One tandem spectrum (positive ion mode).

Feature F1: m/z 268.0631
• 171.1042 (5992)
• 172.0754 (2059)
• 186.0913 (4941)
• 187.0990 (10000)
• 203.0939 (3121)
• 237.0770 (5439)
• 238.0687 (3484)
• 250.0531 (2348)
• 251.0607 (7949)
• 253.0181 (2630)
C12H14NO4S+; most likely C12H13NO4S as [M+H]+. No structure assigned. Class: Naphthalenes. Elutes at 437 s.
Peak formulas, by exact mass: m/z 250.0531 C12H12NO3S+ | m/z 186.0913 C12H12NO+ | m/z 172.0754 C11H10NO+

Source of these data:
Source given for the study: environmental samples
Sample metadata: method: carbonyl derivatization
Data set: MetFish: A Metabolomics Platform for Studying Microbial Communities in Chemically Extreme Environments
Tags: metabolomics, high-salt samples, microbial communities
